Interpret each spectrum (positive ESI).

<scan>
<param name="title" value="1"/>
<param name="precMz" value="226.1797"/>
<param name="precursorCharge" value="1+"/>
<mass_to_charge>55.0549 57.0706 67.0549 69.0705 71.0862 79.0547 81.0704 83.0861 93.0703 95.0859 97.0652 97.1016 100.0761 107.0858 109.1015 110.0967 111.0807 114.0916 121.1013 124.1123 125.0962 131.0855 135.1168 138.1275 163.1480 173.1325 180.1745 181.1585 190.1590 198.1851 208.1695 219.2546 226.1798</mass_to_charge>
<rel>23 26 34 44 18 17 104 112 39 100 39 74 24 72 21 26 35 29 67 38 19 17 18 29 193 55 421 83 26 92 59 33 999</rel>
<ann>"C4H7+" "C4H9+" "C5H7+" "C5H9+" "C5H11+" "C6H7+" "C6H9+" "C6H11+" "C7H9+" "C7H11+" "C6H9O+" "C7H13+" "C5H10NO+" "C8H11+" "C8H13+" "C7H12N+" "C7H11O+" "C6H12NO+" "C9H13+" "C8H14N+" "C8H13O+" "C10H11+ (C3H13NO2 lost)" "C10H15+ (C3H9NO2 lost)" "C9H16N+ (C4H8O2 lost)" "C12H19+ (CH5NO2 lost)" "C13H17+ (2 H2O + NH3 lost)" "C12H22N+ (CH2O2 lost)" "C12H21O+ (CH3NO lost)" "C13H20N+ (2 H2O lost)" "C12H24NO+ (CO lost)" "C13H22NO+ (H2O lost)" "" "precursor"</ann>
</scan>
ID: The ion is C13H24NO2+. Estimated probability 1.00. RT = 8.6 min

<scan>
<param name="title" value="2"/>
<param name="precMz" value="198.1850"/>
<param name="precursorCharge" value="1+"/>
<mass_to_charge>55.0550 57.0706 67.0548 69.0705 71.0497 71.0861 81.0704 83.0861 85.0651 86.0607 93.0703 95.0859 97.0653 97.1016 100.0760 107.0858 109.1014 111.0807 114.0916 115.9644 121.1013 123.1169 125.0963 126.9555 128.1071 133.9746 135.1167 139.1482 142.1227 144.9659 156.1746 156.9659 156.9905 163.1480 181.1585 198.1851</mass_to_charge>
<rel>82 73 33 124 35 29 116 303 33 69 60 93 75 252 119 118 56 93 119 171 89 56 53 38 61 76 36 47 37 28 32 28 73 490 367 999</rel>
<ann>"C4H7+" "C4H9+" "C5H7+" "C5H9+" "C4H7O+" "C5H11+" "C6H9+" "C6H11+" "C5H9O+" "C4H8NO+" "C7H9+" "C7H11+" "C6H9O+" "C7H13+" "C5H10NO+ (C7H14 lost)" "C8H11+ (C4H13NO lost)" "C8H13+ (C4H11NO lost)" "C7H11O+ (C5H13N lost)" "C6H12NO+ (C6H12 lost)" "" "C9H13+ (C3H11NO lost)" "C9H15+ (C3H9NO lost)" "C8H13O+ (C4H11N lost)" "" "C7H14NO+ (C5H10 lost)" "" "C10H15+ (C2H9NO lost)" "C10H19+ (C2H5NO lost)" "C8H16NO+ (C4H8 lost)" "" "C10H22N+ (C2H2O lost)" "" "" "C12H19+ (H2O + NH3 lost)" "C12H21O+ (NH3 lost)" "precursor"</ann>
</scan>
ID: The ion is C12H24NO+. Estimated probability 1.00. RT = 8.6 min

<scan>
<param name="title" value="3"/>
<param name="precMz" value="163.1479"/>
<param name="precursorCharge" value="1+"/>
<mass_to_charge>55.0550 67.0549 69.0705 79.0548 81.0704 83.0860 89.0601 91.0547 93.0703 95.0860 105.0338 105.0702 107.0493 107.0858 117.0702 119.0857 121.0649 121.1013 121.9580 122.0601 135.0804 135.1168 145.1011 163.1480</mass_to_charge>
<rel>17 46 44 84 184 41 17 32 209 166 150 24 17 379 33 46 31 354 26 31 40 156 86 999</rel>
<ann>"C4H7+" "C5H7+ (C7H12 lost)" "C5H9+ (C7H10 lost)" "C6H7+ (C6H12 lost)" "C6H9+ (C6H10 lost)" "C6H11+ (C6H8 lost)" "" "C7H7+ (C5H12 lost)" "C7H9+ (C5H10 lost)" "C7H11+ (C5H8 lost)" "" "C8H9+ (C4H10 lost)" "" "C8H11+ (C4H8 lost)" "" "C9H11+ (C3H8 lost)" "" "C9H13+ (C3H6 lost)" "" "" "" "C10H15+ (C2H4 lost)" "" "precursor"</ann>
</scan>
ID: The ion is C12H19+. Possibly formed in the source. Estimated probability 1.00. RT = 8.6 min

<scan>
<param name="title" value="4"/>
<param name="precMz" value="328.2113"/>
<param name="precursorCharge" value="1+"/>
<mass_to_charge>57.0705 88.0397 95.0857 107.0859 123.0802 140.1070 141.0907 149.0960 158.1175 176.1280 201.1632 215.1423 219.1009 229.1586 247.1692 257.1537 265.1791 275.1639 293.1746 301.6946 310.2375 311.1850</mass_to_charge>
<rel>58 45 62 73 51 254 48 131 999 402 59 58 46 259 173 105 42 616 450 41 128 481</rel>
<ann>"C4H9+" "" "C7H11+" "C8H11+" "C8H11O+" "" "C8H13O2+" "C10H13O+" "C8H16NO2+" "C8H18NO3+" "C15H21+" "C15H19O+" "" "C16H21O+ (CH9NO4 lost)" "C16H23O2+ (CH7NO3 lost)" "C17H21O2+ (H9NO3 lost)" "" "C17H23O3+ (2 H2O + NH3 lost)" "C17H25O4+ (H2O + NH3 lost)" "" "" "C17H27O5+ (NH3 lost)"</ann>
</scan>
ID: The ion is C17H30NO5+. Estimated probability 0.98. RT = 8.6 min

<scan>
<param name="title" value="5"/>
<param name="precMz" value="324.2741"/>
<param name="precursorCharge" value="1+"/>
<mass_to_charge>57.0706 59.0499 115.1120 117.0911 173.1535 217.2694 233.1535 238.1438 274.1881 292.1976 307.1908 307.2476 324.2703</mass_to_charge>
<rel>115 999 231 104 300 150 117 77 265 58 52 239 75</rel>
<ann>"C4H9+" "C3H7O+" "C7H15O+" "C6H13O2+" "C10H21O2+" "" "" "" "" "" "" "C16H35O5+ (NH3 lost)" ""</ann>
</scan>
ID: C16H38NO5+; most likely C16H34O5 as [M+NH4]+. No structure assigned. Class: Organooxygen compounds. Estimated probability 0.93. RT = 8.6 min.
Candidates for C16H34O5 [M+NH4]+, with the chance of each: CCCCOCC(C)OCC(C)OCC(C)OCC(C)O (0.30); 3-[3-[3-(3-butoxypropoxy)propoxy]propoxy]propan-1-ol, CCCCOCCCOCCCOCCCOCCCO (0.21); 2-[2-[2-(2-butoxypropoxy)propoxy]propoxy]propan-1-ol, CCCCOC(C)COC(C)COC(C)COC(C)CO (0.07); something else (0.42)

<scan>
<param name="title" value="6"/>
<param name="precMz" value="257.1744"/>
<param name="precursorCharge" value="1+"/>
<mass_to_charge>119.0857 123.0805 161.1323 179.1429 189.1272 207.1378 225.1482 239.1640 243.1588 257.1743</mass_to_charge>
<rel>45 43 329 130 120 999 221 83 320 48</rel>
<ann>"C9H11+" "C8H11O+" "C12H17+ (C2H8O4 lost)" "C12H19O+ (C2H6O3 lost)" "C13H17O+ (CH8O3 lost)" "C13H19O2+ (CH6O2 lost)" "C13H21O3+ (CH4O lost)" "C14H23O3+ (H2O lost)" "C13H23O4+ (CH2 lost)" "precursor"</ann>
</scan>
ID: The ion is C14H25O4+. Estimated probability 1.00. RT = 8.6 min

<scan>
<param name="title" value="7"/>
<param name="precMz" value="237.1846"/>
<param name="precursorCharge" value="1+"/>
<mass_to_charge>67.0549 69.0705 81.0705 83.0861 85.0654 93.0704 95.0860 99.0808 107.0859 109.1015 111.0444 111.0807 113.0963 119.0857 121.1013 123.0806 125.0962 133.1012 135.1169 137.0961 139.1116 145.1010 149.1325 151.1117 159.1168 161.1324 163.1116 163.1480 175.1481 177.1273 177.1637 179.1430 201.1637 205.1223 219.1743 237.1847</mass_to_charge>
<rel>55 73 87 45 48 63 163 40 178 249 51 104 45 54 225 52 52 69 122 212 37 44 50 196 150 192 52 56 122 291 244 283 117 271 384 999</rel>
<ann>"C5H7+" "C5H9+" "C6H9+" "C6H11+" "C5H9O+" "C7H9+" "C7H11+" "C6H11O+" "C8H11+" "C8H13+" "C6H7O2+" "C7H11O+" "C7H13O+" "C9H11+" "C9H13+" "C8H11O+" "C8H13O+" "C10H13+" "C10H15+" "C9H13O+" "C9H15O+ (C6H10O lost)" "" "C11H17+ (C4H8O2 lost)" "C10H15O+ (C5H10O lost)" "C12H15+ (C3H10O2 lost)" "C12H17+ (C3H8O2 lost)" "C11H15O+ (C4H10O lost)" "C12H19+ (C3H6O2 lost)" "C13H19+ (C2H6O2 lost)" "C12H17O+ (C3H8O lost)" "C13H21+ (C2H4O2 lost)" "C12H19O+ (C3H6O lost)" "C15H21+ (2 H2O lost)" "" "C15H23O+ (H2O lost)" "precursor"</ann>
</scan>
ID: The ion is C15H25O2+. Estimated probability 1.00. RT = 8.7 min

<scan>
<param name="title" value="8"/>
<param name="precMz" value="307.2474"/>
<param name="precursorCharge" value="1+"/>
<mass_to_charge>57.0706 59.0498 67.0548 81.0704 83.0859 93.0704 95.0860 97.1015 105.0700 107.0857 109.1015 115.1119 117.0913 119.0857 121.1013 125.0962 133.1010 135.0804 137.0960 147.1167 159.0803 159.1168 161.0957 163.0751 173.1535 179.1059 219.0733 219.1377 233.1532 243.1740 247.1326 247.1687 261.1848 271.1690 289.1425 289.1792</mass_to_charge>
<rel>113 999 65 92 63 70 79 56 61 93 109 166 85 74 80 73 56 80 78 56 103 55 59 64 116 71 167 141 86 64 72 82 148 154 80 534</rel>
<ann>"C4H9+" "C3H7O+" "C5H7+" "C6H9+" "C6H11+" "C7H9+" "C7H11+" "C7H13+" "C8H9+" "C8H11+" "C8H13+" "C7H15O+" "C6H13O2+" "C9H11+" "C9H13+" "C8H13O+" "C10H13+" "C9H11O+" "C9H13O+" "C11H15+" "" "C12H15+" "" "" "C10H21O2+" "" "" "" "" "" "" "" "" "" "" ""</ann>
</scan>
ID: C16H35O5+; most likely C16H34O5 as [M+H]+. No structure assigned. Class: Organooxygen compounds. Estimated probability 0.94. RT = 8.7 min.
Candidates for C16H34O5 [M+H]+, with the chance of each: CCCCOCC(C)OCC(C)OCC(C)OCC(C)O (0.07); 3-[3-[3-(3-butoxypropoxy)propoxy]propoxy]propan-1-ol, CCCCOCCCOCCCOCCCOCCCO (0.04); something else (0.89)

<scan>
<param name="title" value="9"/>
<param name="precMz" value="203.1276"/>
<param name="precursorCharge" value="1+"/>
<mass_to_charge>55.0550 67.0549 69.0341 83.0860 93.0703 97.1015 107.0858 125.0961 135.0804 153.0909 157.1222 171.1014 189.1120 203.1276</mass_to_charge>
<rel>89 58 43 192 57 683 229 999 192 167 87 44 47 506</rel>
<ann>"C4H7+" "C5H7+" "C4H5O+" "C6H11+" "C7H9+" "C7H13+" "C8H11+ (C2H8O4 lost)" "C8H13O+ (C2H6O3 lost)" "C9H11O+ (CH8O3 lost)" "C9H13O2+ (CH6O2 lost)" "C9H17O2+ (CH2O2 lost)" "C9H15O3+ (CH4O lost)" "C9H17O4+ (CH2 lost)" "precursor"</ann>
</scan>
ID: The ion is C10H19O4+. Possibly formed in the source. Estimated probability 1.00. RT = 8.7 min

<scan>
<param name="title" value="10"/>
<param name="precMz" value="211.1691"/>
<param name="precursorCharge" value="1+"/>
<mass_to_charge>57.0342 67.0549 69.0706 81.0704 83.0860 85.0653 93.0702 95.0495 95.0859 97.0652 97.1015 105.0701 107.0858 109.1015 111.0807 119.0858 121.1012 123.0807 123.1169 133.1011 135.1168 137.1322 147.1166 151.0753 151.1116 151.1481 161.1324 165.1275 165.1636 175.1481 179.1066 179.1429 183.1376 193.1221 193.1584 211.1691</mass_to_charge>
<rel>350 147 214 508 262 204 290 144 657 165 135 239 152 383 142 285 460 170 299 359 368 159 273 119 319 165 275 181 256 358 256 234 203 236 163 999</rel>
<ann>"C3H5O+" "C5H7+" "C5H9+" "C6H9+" "C6H11+" "C5H9O+" "C7H9+" "C6H7O+" "C7H11+" "C6H9O+" "C7H13+" "C8H9+" "C8H11+" "C8H13+" "C7H11O+" "" "C9H13+ (C4H10O2 lost)" "C8H11O+ (C5H12O lost)" "C9H15+ (C4H8O2 lost)" "C10H13+ (C3H10O2 lost)" "C10H15+ (C3H8O2 lost)" "C10H17+ (C3H6O2 lost)" "C11H15+ (C2H8O2 lost)" "" "C10H15O+ (C3H8O lost)" "C11H19+ (C2H4O2 lost)" "C12H17+ (CH6O2 lost)" "C11H17O+ (C2H6O lost)" "C12H21+ (CH2O2 lost)" "C13H19+ (2 H2O lost)" "" "C12H19O+ (CH4O lost)" "C11H19O2+ (C2H4 lost)" "" "C13H21O+ (H2O lost)" "precursor"</ann>
</scan>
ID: The ion is C13H23O2+. Estimated probability 1.00. RT = 8.7 min

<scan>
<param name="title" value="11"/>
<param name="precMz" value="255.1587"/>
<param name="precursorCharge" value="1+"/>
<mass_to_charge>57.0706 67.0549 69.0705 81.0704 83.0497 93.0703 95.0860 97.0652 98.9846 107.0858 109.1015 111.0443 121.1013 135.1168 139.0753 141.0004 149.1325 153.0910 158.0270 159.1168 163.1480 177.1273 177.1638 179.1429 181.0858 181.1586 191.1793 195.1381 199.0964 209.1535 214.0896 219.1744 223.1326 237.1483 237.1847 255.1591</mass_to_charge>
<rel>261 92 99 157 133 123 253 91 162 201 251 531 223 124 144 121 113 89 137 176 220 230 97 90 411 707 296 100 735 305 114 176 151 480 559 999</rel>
<ann>"C4H9+" "C5H7+" "C5H9+" "C6H9+" "C5H7O+" "C7H9+" "C7H11+" "C6H9O+" "" "C8H11+" "C8H13+" "C6H7O2+" "C9H13+" "C10H15+" "C8H11O2+" "" "C11H17+" "C9H13O2+" "" "C12H15+ (C2H8O4 lost)" "C12H19+ (C2H4O4 lost)" "C12H17O+ (C2H6O3 lost)" "C13H21+ (CH2O4 lost)" "C12H19O+ (C2H4O3 lost)" "C10H13O3+ (C4H10O lost)" "C12H21O+ (C2H2O3 lost)" "" "C12H19O2+ (C2H4O2 lost)" "C10H15O4+ (C4H8 lost)" "C13H21O2+ (CH2O2 lost)" "" "" "C13H19O3+ (CH4O lost)" "C14H21O3+ (H2O lost)" "" "precursor"</ann>
</scan>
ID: The ion is C14H23O4+. Estimated probability 0.99. RT = 8.7 min

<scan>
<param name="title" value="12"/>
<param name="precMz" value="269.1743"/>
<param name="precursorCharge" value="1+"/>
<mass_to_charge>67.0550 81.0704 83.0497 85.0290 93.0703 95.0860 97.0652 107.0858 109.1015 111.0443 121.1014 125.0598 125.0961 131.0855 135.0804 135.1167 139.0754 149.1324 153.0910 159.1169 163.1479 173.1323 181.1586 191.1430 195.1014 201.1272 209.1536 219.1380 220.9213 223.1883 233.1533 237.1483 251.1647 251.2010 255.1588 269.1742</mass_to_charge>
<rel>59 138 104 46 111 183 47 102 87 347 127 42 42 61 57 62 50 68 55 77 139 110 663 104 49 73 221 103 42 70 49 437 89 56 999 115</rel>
<ann>"C5H7+" "C6H9+" "C5H7O+" "C4H5O2+" "C7H9+" "C7H11+" "C6H9O+" "C8H11+" "C8H13+" "C6H7O2+" "C9H13+" "C7H9O2+" "C8H13O+" "C10H11+" "C9H11O+" "C10H15+" "C8H11O2+" "C11H17+" "C9H13O2+" "C12H15+" "C12H19+" "C13H17+ (C2H8O4 lost)" "C12H21O+ (C3H4O3 lost)" "C13H19O+ (C2H6O3 lost)" "C11H15O3+ (C4H10O lost)" "C14H17O+ (CH8O3 lost)" "C13H21O2+ (C2H4O2 lost)" "C14H19O2+ (CH6O2 lost)" "" "" "C15H21O2+ (2 H2O lost)" "C14H21O3+ (CH4O lost)" "C15H23O3+ (H2O lost)" "" "C14H23O4+ (CH2 lost)" "precursor"</ann>
</scan>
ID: The ion is C15H25O4+. Estimated probability 1.00. RT = 8.7 min

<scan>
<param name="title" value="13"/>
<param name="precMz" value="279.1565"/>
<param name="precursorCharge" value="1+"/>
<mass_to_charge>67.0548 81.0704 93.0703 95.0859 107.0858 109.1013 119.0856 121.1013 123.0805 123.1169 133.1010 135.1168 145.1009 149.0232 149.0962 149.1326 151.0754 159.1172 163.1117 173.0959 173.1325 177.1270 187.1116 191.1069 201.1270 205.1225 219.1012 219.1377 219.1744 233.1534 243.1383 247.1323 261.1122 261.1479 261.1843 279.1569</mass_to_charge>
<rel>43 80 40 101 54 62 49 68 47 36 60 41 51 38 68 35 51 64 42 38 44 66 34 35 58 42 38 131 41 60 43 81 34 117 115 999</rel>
<ann>"C5H7+" "C6H9+" "C7H9+" "C7H11+" "C8H11+" "C8H13+" "C9H11+" "C9H13+" "C8H11O+" "C9H15+" "C10H13+" "C10H15+" "C11H13+" "" "C10H13O+" "C11H17+" "C9H11O2+" "C12H15+" "C11H15O+" "C12H13O+" "C13H17+" "C12H17O+" "C13H15O+ (CH9NaO3 lost)" "C12H15O2+ (C2H9NaO2 lost)" "C14H17O+ (H7NaO3 lost)" "C13H17O2+ (CH7NaO2 lost)" "" "C14H19O2+ (H5NaO2 lost)" "" "" "" "" "" "" "" "precursor"</ann>
</scan>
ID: The ion is C14H24NaO4+. This ion alone may not settle the call. Estimated probability 0.98. RT = 8.7 min

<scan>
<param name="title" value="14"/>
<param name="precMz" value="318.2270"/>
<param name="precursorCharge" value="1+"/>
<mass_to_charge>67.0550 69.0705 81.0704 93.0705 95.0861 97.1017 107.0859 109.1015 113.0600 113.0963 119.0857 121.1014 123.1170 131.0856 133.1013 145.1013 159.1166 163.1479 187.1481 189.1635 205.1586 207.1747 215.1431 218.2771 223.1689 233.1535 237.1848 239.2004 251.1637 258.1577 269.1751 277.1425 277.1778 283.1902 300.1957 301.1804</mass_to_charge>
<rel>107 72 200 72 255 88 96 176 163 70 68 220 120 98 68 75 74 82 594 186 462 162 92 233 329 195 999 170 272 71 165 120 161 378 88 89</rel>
<ann>"C5H7+" "C5H9+" "C6H9+" "C7H9+" "C7H11+" "C7H13+" "C8H11+" "C8H13+" "C6H9O2+" "C7H13O+" "C9H11+" "C9H13+" "C9H15+" "C10H11+" "C10H13+" "C11H13+" "C12H15+" "C12H19+" "C14H19+" "C14H21+" "C14H21O+" "C14H23O+" "C15H19O+" "" "C14H23O2+ (C2H9NO3 lost)" "C15H21O2+ (CH11NO3 lost)" "C15H25O2+ (CH7NO3 lost)" "C15H27O2+ (CH5NO3 lost)" "C15H23O3+ (CH9NO2 lost)" "" "C15H25O4+ (CH7NO lost)" "" "" "C16H27O4+ (H2O + NH3 lost)" "" ""</ann>
</scan>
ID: The ion is C16H32NO5+. Estimated probability 1.00. RT = 8.7 min

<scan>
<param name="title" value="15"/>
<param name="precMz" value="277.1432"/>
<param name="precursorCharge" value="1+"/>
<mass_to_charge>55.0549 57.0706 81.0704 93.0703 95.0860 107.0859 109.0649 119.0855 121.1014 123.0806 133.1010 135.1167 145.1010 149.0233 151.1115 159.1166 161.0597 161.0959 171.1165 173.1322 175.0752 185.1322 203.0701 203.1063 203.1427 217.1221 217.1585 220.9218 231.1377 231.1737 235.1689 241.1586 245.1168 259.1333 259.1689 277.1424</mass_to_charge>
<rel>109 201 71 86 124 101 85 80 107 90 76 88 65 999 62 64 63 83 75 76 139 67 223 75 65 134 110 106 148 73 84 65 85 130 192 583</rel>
<ann>"C4H7+" "C4H9+" "C6H9+" "C7H9+" "C7H11+" "C8H11+" "C7H9O+" "C9H11+" "C9H13+" "C8H11O+" "C10H13+" "C10H15+" "C11H13+" "C8H5O3+" "C10H15O+" "C12H15+" "C10H9O2+" "C11H13O+" "C13H15+" "C13H17+" "C11H11O2+" "C14H17+ (C2H4O4 lost)" "C12H11O3+ (C4H10O lost)" "C13H15O2+ (C3H6O2 lost)" "C14H19O+ (C2H2O3 lost)" "C14H17O2+ (C2H4O2 lost)" "" "" "C15H19O2+ (CH2O2 lost)" "" "" "" "C15H17O3+ (CH4O lost)" "C16H19O3+ (H2O lost)" "" "precursor"</ann>
</scan>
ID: The ion is C16H21O4+. Class: Benzene and substituted derivatives. Estimated probability 1.00. RT = 8.7 min

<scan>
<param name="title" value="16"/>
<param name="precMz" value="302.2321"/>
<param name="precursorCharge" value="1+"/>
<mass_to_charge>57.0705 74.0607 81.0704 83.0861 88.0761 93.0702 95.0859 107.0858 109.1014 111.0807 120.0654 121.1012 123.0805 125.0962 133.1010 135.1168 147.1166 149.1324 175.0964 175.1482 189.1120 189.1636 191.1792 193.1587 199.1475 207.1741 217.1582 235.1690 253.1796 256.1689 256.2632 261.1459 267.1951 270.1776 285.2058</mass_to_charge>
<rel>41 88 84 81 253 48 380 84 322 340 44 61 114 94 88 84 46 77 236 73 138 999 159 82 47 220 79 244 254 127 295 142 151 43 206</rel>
<ann>"C4H9+" "" "C6H9+" "C6H11+" "" "C7H9+" "C7H11+" "C8H11+" "C8H13+" "C7H11O+" "" "C9H13+" "C8H11O+" "C8H13O+" "C10H13+" "C10H15+" "C11H15+" "C11H17+" "C8H15O4+" "C13H19+" "C9H17O4+" "C14H21+" "C14H23+" "C13H21O+" "C15H19+" "C14H23O+ (C2H9NO3 lost)" "C15H21O+ (CH11NO3 lost)" "C15H23O2+ (CH9NO2 lost)" "C15H25O3+ (CH7NO lost)" "" "" "" "C16H27O3+ (H2O + NH3 lost)" "" "C16H29O4+ (NH3 lost)"</ann>
</scan>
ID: The ion is C16H32NO4+. Estimated probability 0.98. RT = 8.7 min

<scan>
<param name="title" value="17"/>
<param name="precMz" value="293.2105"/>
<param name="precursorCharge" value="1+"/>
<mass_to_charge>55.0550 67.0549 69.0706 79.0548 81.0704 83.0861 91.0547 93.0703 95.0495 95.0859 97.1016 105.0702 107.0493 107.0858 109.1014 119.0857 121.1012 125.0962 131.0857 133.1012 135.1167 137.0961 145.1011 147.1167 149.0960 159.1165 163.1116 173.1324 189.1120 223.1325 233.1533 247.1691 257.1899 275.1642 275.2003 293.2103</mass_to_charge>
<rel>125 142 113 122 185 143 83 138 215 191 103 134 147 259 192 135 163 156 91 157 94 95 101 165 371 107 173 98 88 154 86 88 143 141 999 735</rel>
<ann>"C4H7+" "C5H7+" "C5H9+" "C6H7+" "C6H9+" "C6H11+" "C7H7+" "C7H9+" "C6H7O+" "C7H11+" "C7H13+" "C8H9+" "C7H7O+" "C8H11+" "C8H13+" "C9H11+" "C9H13+" "C8H13O+" "C10H11+" "C10H13+" "C10H15+" "C9H13O+" "C11H13+" "C11H15+" "C10H13O+" "C12H15+" "C11H15O+" "C13H17+" "" "C13H19O3+ (C5H10 lost)" "C15H21O2+ (C3H8O lost)" "C16H23O2+ (C2H6O lost)" "C18H25O+ (2 H2O lost)" "" "C18H27O2+ (H2O lost)" "precursor"</ann>
</scan>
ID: The ion is C18H29O3+. Class: Fatty Acyls. Estimated probability 1.00. RT = 8.7 min

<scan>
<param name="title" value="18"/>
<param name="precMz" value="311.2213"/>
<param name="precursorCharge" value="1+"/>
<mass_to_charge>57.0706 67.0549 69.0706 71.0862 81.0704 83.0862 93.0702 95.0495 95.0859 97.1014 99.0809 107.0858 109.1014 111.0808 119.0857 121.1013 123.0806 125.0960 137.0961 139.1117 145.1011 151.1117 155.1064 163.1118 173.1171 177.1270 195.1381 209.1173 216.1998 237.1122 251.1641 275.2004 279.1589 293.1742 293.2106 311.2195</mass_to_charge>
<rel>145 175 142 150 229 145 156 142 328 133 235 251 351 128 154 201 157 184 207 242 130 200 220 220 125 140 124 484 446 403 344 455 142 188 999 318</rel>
<ann>"C4H9+" "C5H7+" "C5H9+" "C5H11+" "C6H9+" "C6H11+" "C7H9+" "C6H7O+" "C7H11+" "C7H13+" "C6H11O+" "C8H11+" "C8H13+" "C7H11O+" "C9H11+" "C9H13+" "C8H11O+" "C8H13O+" "C9H13O+" "C9H15O+" "C11H13+" "C10H15O+" "C9H15O2+" "C11H15O+" "C9H17O3+" "C12H17O+" "C12H19O2+" "C12H17O3+" "" "" "C15H23O3+ (C3H8O lost)" "C18H27O2+ (2 H2O lost)" "" "" "C18H29O3+ (H2O lost)" "precursor"</ann>
</scan>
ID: The ion is C18H31O4+. Class: Fatty Acyls. Estimated probability 1.00. RT = 8.8 min

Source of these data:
Organism listed for the study: Synechococcus and Environmental
MS platform: Q-Exactive HF
Study design: An interlaboratory comparison of dissolved organic matter (DOM) samples analysed by LC-MS/MS in one lab. Samples include environmental and Synechococcus-derived DOM extracts, with dilution or mixing series, plus blanks and a QC mix.
Preparation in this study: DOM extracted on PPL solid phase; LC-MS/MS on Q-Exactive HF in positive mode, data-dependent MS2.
Method: Q-Exactive HF, positive mode, MS2
Data set: InterLab DOM Comparison Lab 8 - Raw and mzML files
